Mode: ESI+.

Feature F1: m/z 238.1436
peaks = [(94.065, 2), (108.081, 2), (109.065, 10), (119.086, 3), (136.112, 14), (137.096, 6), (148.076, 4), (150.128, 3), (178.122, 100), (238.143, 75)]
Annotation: C13H20NO3+; most likely C13H19NO3 as [M+H]+. No structure assigned. Elutes at 4.8 min.
Assigned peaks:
238.143 = precursor
178.122 = C11H16NO+ loss of C2H4O2
137.096 = C9H13O+ loss of C4H7NO2
136.112 = C9H14N+ loss of C4H6O3
109.065 = C7H9O+ loss of C6H11NO2

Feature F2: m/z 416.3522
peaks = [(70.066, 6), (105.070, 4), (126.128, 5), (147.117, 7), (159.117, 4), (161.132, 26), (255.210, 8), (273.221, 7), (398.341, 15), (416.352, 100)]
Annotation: Neutral formula C27H45NO2 ([M+H]+); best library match Tomatidine, SMILES CC1CCC2(NC1)OC1CC3C4CCC5CC(O)CCC5(C)C4CCC3(C)C1C2C. Elutes at 4.9 min.
Assigned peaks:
416.352 = precursor
273.221 = C19H29O+ loss of C8H17NO
255.210 = C19H27+ loss of C8H19NO2
161.132 = C12H17+
159.117 = C12H15+
147.117 = C11H15+
126.128 = C8H16N+
105.070 = C8H9+
70.066 = C4H8N+

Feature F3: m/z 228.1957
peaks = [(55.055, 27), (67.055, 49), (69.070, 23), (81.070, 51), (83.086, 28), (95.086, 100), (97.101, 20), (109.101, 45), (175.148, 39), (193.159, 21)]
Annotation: The ion is C13H26NO2+. Elutes at 5.0 min.
Assigned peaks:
193.159 = C13H21O+ loss of H2O + NH3
175.148 = C13H19+ loss of 2 H2O + NH3
109.101 = C8H13+ loss of C5H13NO2
97.101 = C7H13+ loss of C6H13NO2
95.086 = C7H11+ loss of C6H15NO2
83.086 = C6H11+ loss of C7H15NO2
81.070 = C6H9+ loss of C7H17NO2
69.070 = C5H9+ loss of C8H17NO2
67.055 = C5H7+ loss of C8H19NO2
55.055 = C4H7+ loss of C9H19NO2

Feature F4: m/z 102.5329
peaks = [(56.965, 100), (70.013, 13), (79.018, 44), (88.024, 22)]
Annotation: Not annotated. Elutes at 5.0 min.

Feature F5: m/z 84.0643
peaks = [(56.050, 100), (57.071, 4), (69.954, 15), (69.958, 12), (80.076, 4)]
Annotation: No confident match or formula. Elutes at 5.5 min.

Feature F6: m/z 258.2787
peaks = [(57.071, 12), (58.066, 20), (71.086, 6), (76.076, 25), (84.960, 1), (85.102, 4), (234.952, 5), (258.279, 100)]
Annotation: The ion is C16H36NO+. Elutes at 5.5 min.
Assigned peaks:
258.279 = precursor
85.102 = C6H13+ loss of C10H23NO
76.076 = C3H10NO+ loss of C13H26
71.086 = C5H11+ loss of C11H25NO
58.066 = C3H8N+
57.071 = C4H9+

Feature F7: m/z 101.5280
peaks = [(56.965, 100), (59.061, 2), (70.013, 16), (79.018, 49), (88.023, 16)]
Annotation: Unassigned. Elutes at 5.5 min.

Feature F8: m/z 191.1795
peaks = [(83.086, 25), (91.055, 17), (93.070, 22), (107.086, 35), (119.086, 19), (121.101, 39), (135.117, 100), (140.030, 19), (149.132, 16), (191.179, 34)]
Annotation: The ion is C14H23+. Elutes at 5.7 min.
Assigned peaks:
191.179 = precursor
149.132 = C11H17+ loss of C3H6
135.117 = C10H15+ loss of C4H8
121.101 = C9H13+ loss of C5H10
119.086 = C9H11+ loss of C5H12
107.086 = C8H11+ loss of C6H12
93.070 = C7H9+ loss of C7H14
91.055 = C7H7+ loss of C7H16
83.086 = C6H11+ loss of C8H12

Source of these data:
Acquired on: Q Exactive Plus
This injection: state: MO; setting: city: Blue Springs; material: backyard soil; method: C18 reverse phase, positive mode, Q Exactive Plus; extract: methanol/dichloromethane/ethyl acetate/acetonitrile 1:1:1:1
Data set: Universtiy of Oklahoma USA soils 2019
MassIVE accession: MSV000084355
